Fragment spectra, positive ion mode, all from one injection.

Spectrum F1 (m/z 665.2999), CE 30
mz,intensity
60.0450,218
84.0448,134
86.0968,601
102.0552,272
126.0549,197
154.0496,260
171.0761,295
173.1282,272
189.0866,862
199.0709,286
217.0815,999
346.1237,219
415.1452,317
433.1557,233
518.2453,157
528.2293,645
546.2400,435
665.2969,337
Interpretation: Likely formula C26H44N6O14 ([M+H]+, ion C26H45N6O14+). Likely class: Polypeptides.
Assigned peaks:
60.0450 C2H6NO+
84.0448 C4H6NO+
86.0968 C5H12N+
102.0552 C4H8NO2+
126.0549 C6H8NO2+
154.0496 C7H8NO3+
171.0761 C7H11N2O3+
173.1282 C8H17N2O2+
189.0866 C7H13N2O4+
199.0709 C8H11N2O4+
217.0815 C8H13N2O5+
546.2400 C22H36N5O11+
665.2969 C26H45N6O14+ (precursor)

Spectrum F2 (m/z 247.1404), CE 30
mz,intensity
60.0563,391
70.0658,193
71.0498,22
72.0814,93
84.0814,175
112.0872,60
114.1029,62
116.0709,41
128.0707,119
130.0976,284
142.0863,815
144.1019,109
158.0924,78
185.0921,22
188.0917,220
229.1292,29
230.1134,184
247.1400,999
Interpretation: Likely formula C9H18N4O4 ([M+H]+, ion C9H19N4O4+). Likely class: Carboxylic acids and derivatives.
Possible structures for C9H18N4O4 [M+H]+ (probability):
Octopine, CC(NC(CCCNC(=N)N)C(=O)O)C(=O)O 46%
something else 54%
Assigned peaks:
70.0658 C4H8N+
72.0814 C4H10N+
84.0814 C5H10N+
112.0872 C5H10N3+
114.1029 C5H12N3+
116.0709 C5H10NO2+
128.0707 C6H10NO2+
130.0976 C5H12N3O+
142.0863 C7H12NO2+
144.1019 C7H14NO2+
158.0924 C6H12N3O2+ (loss of C3H7NO2)
188.0917 C8H14NO4+ (loss of CH5N3)
230.1134 C9H16N3O4+ (loss of NH3)
247.1400 C9H19N4O4+ (precursor)

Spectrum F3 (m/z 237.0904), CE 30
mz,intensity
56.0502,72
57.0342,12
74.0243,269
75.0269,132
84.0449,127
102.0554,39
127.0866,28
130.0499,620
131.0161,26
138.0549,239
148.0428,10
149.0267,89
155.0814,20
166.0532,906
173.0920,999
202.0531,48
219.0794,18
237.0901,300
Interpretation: Likely formula C8H16N2O4S ([M+H]+, ion C8H17N2O4S+). Likely class: Carboxylic acids and derivatives.
Possible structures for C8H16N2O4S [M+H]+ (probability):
2-(2-aminopropanoylamino)-4-methylsulfinylbutanoic acid, CC(N)C(=O)NC(CCS(C)=O)C(=O)O 28%
something else 72%
Assigned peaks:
56.0502 C3H6N+
74.0243 C2H4NO2+
84.0449 C4H6NO+
130.0499 C5H8NO3+
138.0549 C7H8NO2+ (loss of CH9NO2S)
149.0267 C5H9O3S+ (loss of C3H8N2O)
166.0532 C5H12NO3S+ (loss of C3H5NO)
173.0920 C7H13N2O3+ (loss of CH4OS)
202.0531 C8H12NO3S+ (loss of H2O + NH3)
237.0901 C8H17N2O4S+ (precursor)

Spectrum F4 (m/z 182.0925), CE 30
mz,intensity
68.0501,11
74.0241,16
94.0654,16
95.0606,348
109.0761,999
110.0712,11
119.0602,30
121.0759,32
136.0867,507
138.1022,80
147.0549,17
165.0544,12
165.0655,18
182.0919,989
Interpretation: Likely formula C8H11N3O2 ([M+H]+, ion C8H12N3O2+). Likely class: Carboxylic acids and derivatives.
Possible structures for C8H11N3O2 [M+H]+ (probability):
CC1NC(C(=O)O)Cc2[nH]cnc21 36%
CC1(C(=O)O)Cc2nc[nH]c2CN1 10%
CC1(C(=O)O)NCCc2[nH]cnc21 4%
Cn1cnc2c1CC(C(=O)O)NC2 3%
something else 47%
Assigned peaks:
95.0606 C5H7N2+ (loss of C3H5NO2)
109.0761 C6H9N2+ (loss of C2H3NO2)
136.0867 C7H10N3+ (loss of CH2O2)
138.1022 C7H12N3+ (loss of CO2)
182.0919 C8H12N3O2+ (precursor)

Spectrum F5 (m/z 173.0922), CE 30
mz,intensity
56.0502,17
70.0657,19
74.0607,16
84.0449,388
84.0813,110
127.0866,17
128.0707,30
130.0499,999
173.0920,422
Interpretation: The ion is C7H13N2O3+. Likely class: Carboxylic acids and derivatives. May be an in-source fragment of F3.
Assigned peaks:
84.0449 C4H6NO+ (loss of C3H7NO2)
84.0813 C5H10N+ (loss of C2H3NO3)
130.0499 C5H8NO3+ (loss of C2H5N)
173.0920 C7H13N2O3+ (precursor)

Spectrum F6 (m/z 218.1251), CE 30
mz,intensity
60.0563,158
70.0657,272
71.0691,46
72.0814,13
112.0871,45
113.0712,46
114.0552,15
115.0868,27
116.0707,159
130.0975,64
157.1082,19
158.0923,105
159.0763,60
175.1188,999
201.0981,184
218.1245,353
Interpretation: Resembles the [M+H]+ spectrum of Valylarginine (CC(C)C(N)C(=O)NC(CCCN=C(N)N)C(=O)O, m/z 274.1874); the precursor differs by -C4H8. Ion C7H16N5O3+, neutral C7H15N5O3. The scaffold is a hypothesis.
Assigned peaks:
70.0657 C4H8N+
72.0814 C4H10N+
112.0871 C5H10N3+
113.0712 C5H9N2O+
115.0868 C5H11N2O+
116.0707 C5H10NO2+
130.0975 C5H12N3O+ (loss of C2H4N2O2)
157.1082 C6H13N4O+ (loss of CH3NO2)
158.0923 C6H12N3O2+ (loss of CH4N2O)
159.0763 C6H11N2O3+ (loss of CH5N3)
175.1188 C6H15N4O2+ (loss of HNCO)
201.0981 C7H13N4O3+ (loss of NH3)
218.1245 C7H16N5O3+ (precursor)

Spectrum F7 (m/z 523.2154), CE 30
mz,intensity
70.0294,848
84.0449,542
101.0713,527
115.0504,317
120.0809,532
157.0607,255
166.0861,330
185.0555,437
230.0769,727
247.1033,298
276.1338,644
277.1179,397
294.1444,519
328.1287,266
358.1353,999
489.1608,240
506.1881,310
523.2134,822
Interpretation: Likely formula C22H30N6O9 ([M+H]+, ion C22H31N6O9+). Likely class: Polypeptides.
Possible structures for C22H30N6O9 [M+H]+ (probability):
NC(=O)CCC(NC(=O)C(CC(N)=O)NC(=O)C(N)CC(=O)O)C(=O)NC(Cc1ccccc1)C(=O)O (in silico) 10%
something else 90%
Assigned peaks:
70.0294 C3H4NO+
84.0449 C4H6NO+
101.0713 C4H9N2O+
115.0504 C4H7N2O2+
120.0809 C8H10N+
157.0607 C6H9N2O3+
166.0861 C9H12NO2+
185.0555 C7H9N2O4+
230.0769 C8H12N3O5+
247.1033 C8H15N4O5+
276.1338 C14H18N3O3+
277.1179 C14H17N2O4+
294.1444 C14H20N3O4+
328.1287 C17H18N3O4+
358.1353 C13H20N5O7+
506.1881 C22H28N5O9+ (loss of NH3)
523.2134 C22H31N6O9+ (precursor)

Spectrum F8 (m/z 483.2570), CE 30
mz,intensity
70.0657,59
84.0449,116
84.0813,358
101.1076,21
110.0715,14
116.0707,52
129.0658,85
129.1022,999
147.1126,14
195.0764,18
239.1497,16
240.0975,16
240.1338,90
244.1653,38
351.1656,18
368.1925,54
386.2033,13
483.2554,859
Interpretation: Likely formula C21H34N6O7 ([M+H]+, ion C21H35N6O7+).
Possible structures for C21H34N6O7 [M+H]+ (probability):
NCCCCC(NC(=O)C(CCC(N)=O)NC(=O)C1CCC(=O)N1)C(=O)N1CCCC1C(=O)O (in silico) 20%
something else 80%
Assigned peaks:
70.0657 C4H8N+
84.0449 C4H6NO+
84.0813 C5H10N+
116.0707 C5H10NO2+
129.0658 C5H9N2O2+
129.1022 C6H13N2O+
240.1338 C11H18N3O3+
368.1925 C16H26N5O5+
483.2554 C21H35N6O7+ (precursor)

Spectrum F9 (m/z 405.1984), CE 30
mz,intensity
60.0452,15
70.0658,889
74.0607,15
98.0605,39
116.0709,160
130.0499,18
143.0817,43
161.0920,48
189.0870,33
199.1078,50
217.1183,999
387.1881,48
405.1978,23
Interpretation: Likely formula C16H28N4O8 ([M+H]+, ion C16H29N4O8+). Likely class: Polypeptides.
Possible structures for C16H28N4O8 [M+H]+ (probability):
CC(O)C(NC(=O)C1CCCN1C(=O)C(NC(=O)C(N)CO)C(C)O)C(=O)O (in silico) 18%
something else 82%
Assigned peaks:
70.0658 C4H8N+
116.0709 C5H10NO2+
143.0817 C6H11N2O2+
161.0920 C6H13N2O3+
199.1078 C9H15N2O3+
217.1183 C9H17N2O4+
387.1881 C16H27N4O7+ (loss of H2O)
405.1978 C16H29N4O8+ (precursor)

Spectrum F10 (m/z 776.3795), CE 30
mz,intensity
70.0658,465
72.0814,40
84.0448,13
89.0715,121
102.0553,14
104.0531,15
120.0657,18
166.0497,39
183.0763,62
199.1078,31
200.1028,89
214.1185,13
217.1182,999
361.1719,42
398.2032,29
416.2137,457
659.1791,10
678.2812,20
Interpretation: Unknown.

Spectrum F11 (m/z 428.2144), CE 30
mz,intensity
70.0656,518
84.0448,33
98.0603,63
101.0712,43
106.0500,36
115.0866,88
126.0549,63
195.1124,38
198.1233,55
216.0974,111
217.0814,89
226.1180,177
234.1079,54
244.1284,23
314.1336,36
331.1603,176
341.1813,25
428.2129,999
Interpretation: Likely formula C18H29N5O7 ([M+H]+, ion C18H30N5O7+). Likely class: Polypeptides.
Possible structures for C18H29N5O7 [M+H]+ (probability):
NC(=O)CCC(NC(=O)C1CCCN1C(=O)C1CCCN1)C(=O)NC(CO)C(=O)O (in silico) 22%
something else 78%
Assigned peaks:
70.0656 C4H8N+
84.0448 C4H6NO+
98.0603 C5H8NO+
101.0712 C4H9N2O+
106.0500 C3H8NO3+
115.0866 C5H11N2O+
126.0549 C6H8NO2+
195.1124 C10H15N2O2+
198.1233 C9H16N3O2+
216.0974 C8H14N3O4+
217.0814 C8H13N2O5+
226.1180 C10H16N3O3+
234.1079 C8H16N3O5+
244.1284 C10H18N3O4+
341.1813 C15H25N4O5+ (loss of C3H5NO2)
428.2129 C18H30N5O7+ (precursor)

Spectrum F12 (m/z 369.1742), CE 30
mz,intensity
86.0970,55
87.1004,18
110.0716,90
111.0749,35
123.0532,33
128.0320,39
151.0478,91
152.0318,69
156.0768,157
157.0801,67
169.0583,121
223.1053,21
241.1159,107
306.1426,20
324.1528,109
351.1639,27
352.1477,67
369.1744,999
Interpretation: Likely formula C14H26N4O6 ([M+Na]+, ion C14H26N4NaO6+). Likely class: Polypeptides.
Assigned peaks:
86.0970 C5H12N+
110.0716 C5H8N3+
123.0532 C4H8N2NaO+
128.0320 C3H7NNaO3+
151.0478 C5H8N2NaO2+
152.0318 C5H7NNaO3+
156.0768 C6H10N3O2+
169.0583 C5H10N2NaO3+
223.1053 C9H16N2NaO3+
241.1159 C9H18N2NaO4+
306.1426 C13H21N3NaO4+ (loss of CH5NO2)
324.1528 C13H23N3NaO5+ (loss of CH3NO)
351.1639 C14H24N4NaO5+ (loss of H2O)
352.1477 C14H23N3NaO6+ (loss of NH3)
369.1744 C14H26N4NaO6+ (precursor)

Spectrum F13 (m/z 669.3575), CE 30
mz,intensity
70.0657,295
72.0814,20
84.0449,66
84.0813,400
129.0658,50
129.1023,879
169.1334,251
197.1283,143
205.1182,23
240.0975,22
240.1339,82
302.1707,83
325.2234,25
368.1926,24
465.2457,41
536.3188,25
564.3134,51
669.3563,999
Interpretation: Likely formula C29H48N8O10 ([M+H]+, ion C29H49N8O10+). Likely class: Polypeptides.
Possible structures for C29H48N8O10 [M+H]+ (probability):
CC(C)C(NC(=O)C1CCCN1C(=O)C(CCCCN)NC(=O)C(CCC(N)=O)NC(=O)C1CCC(=O)N1)C(=O)NC(CO)C(=O)O (in silico) 16%
something else 84%
Assigned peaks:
70.0657 C4H8N+
84.0449 C4H6NO+
84.0813 C5H10N+
129.0658 C5H9N2O2+
129.1023 C6H13N2O+
169.1334 C9H17N2O+
197.1283 C10H17N2O2+
240.1339 C11H18N3O3+
302.1707 C13H24N3O5+
564.3134 C26H42N7O7+
669.3563 C29H49N8O10+ (precursor)

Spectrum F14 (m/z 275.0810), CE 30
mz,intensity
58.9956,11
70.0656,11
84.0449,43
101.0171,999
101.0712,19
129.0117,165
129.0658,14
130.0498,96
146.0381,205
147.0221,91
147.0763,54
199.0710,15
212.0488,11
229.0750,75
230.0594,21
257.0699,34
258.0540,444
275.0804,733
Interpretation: Likely formula C9H14N4O4S ([M+H]+, ion C9H15N4O4S+). Likely class: Carboxylic acids and derivatives.
Possible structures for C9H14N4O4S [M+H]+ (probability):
NC(=O)CCC(NC(=O)C1CSC(N)=N1)C(=O)O (in silico) 20%
something else 80%
Assigned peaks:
84.0449 C4H6NO+
101.0171 C3H5N2S+
129.0117 C4H5N2OS+
130.0498 C5H8NO3+
146.0381 C4H8N3OS+
147.0221 C4H7N2O2S+
147.0763 C5H11N2O3+
229.0750 C8H13N4O2S+ (loss of CH2O2)
258.0540 C9H12N3O4S+ (loss of NH3)
275.0804 C9H15N4O4S+ (precursor)

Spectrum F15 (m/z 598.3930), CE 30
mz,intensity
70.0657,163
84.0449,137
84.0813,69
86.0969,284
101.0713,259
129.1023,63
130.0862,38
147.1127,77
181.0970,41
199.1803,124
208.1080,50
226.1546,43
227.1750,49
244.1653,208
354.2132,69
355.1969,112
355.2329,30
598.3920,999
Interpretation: Likely formula C28H51N7O7 ([M+H]+, ion C28H52N7O7+).
Assigned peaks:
70.0657 C4H8N+
84.0449 C4H6NO+
84.0813 C5H10N+
86.0969 C5H12N+
101.0713 C4H9N2O+
129.1023 C6H13N2O+
130.0862 C6H12NO2+
147.1127 C6H15N2O2+
181.0970 C9H13N2O2+
199.1803 C11H23N2O+
208.1080 C10H14N3O2+
226.1546 C11H20N3O2+
227.1750 C12H23N2O2+
244.1653 C11H22N3O3+
354.2132 C16H28N5O4+
355.2329 C15H29N7O3+•
598.3920 C28H52N7O7+ (precursor)

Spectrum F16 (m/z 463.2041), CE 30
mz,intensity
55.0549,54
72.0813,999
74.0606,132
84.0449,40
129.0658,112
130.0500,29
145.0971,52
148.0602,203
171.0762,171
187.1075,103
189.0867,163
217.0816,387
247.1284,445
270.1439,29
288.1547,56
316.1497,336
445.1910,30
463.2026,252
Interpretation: Likely formula C18H30N4O10 ([M+H]+, ion C18H31N4O10+). Likely class: Polypeptides.
Possible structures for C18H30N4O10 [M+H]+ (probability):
CC(C)C(NC(=O)C(CC(=O)O)NC(=O)C(N)C(C)O)C(=O)NC(CCC(=O)O)C(=O)O (in silico) 21%
something else 79%
Assigned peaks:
55.0549 C4H7+
72.0813 C4H10N+
74.0606 C3H8NO+
84.0449 C4H6NO+
129.0658 C5H9N2O2+
145.0971 C6H13N2O2+
148.0602 C5H10NO4+
171.0762 C7H11N2O3+
187.1075 C8H15N2O3+
189.0867 C7H13N2O4+
217.0816 C8H13N2O5+
247.1284 C10H19N2O5+
288.1547 C12H22N3O5+
316.1497 C13H22N3O6+
463.2026 C18H31N4O10+ (precursor)

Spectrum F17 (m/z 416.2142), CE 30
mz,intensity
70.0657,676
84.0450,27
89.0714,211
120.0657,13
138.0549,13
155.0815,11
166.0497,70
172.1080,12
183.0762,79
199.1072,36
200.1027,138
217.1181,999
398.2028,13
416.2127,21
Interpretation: Likely formula C17H29N5O7 ([M+H]+, ion C17H30N5O7+). Likely class: Polypeptides.
Possible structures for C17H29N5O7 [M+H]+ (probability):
CC(N)C(=O)NC(CCC(N)=O)C(=O)N1CCCC1C(=O)NC(C(=O)O)C(C)O (in silico) 15%
something else 85%
Assigned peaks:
70.0657 C4H8N+
89.0714 C3H9N2O+
166.0497 C8H8NO3+
183.0762 C8H11N2O3+
200.1027 C8H14N3O3+
217.1181 C9H17N2O4+
416.2127 C17H30N5O7+ (precursor)

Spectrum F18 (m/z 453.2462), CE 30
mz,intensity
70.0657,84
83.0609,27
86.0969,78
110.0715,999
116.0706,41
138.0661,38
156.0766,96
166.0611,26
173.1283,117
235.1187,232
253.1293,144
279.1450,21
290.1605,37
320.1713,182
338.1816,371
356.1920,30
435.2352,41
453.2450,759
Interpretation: Likely formula C20H32N6O6 ([M+H]+, ion C20H33N6O6+). Likely class: Polypeptides.
Assigned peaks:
70.0657 C4H8N+
86.0969 C5H12N+
110.0715 C5H8N3+
116.0706 C5H10NO2+
156.0766 C6H10N3O2+
173.1283 C8H17N2O2+
253.1293 C11H17N4O3+
320.1713 C15H22N5O3+
338.1816 C15H24N5O4+
435.2352 C20H31N6O5+ (loss of H2O)
453.2450 C20H33N6O6+ (precursor)

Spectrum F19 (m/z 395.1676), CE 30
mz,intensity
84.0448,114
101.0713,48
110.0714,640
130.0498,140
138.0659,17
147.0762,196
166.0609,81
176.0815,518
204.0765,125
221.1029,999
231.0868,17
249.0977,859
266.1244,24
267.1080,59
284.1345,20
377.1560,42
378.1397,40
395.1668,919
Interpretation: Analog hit: Thyrotropin releasing hormone | N=C(O)C1CCCN1C(=O)C(Cc1cnc[nH]1)N=C(O)C1CCC(O)=N1 | [M+H]+ | delta +31.9898 | +O2. Formula C16H22N6O6, [M+H]+. Suggests two more oxygens. The formula is firmer than the structure.
Assigned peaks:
84.0448 C4H6NO+
110.0714 C5H8N3+
138.0659 C6H8N3O+
147.0762 C5H11N2O3+
166.0609 C7H8N3O2+
176.0815 C9H10N3O+
204.0765 C10H10N3O2+
249.0977 C11H13N4O3+
266.1244 C11H16N5O3+
395.1668 C16H23N6O6+ (precursor)

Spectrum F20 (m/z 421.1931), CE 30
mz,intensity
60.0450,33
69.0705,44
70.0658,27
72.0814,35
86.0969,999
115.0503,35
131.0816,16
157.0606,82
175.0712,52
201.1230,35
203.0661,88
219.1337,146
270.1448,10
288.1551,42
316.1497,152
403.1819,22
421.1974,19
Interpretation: Likely formula C16H28N4O9 ([M+H]+, ion C16H29N4O9+). Likely class: Polypeptides.
Possible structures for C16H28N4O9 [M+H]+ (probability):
CCC(C)C(NC(=O)C(CO)NC(=O)C(N)CC(=O)O)C(=O)NC(CO)C(=O)O (in silico) 6%
CCC(C)C(NC(=O)C(CC(=O)O)NC(=O)C(N)CO)C(=O)NC(CO)C(=O)O (in silico) 4%
something else 90%
Assigned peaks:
69.0705 C5H9+
86.0969 C5H12N+
157.0606 C6H9N2O3+
175.0712 C6H11N2O4+
203.0661 C7H11N2O5+
219.1337 C9H19N2O4+
288.1551 C12H22N3O5+
316.1497 C13H22N3O6+
421.1974 C16H29N4O9+ (precursor)
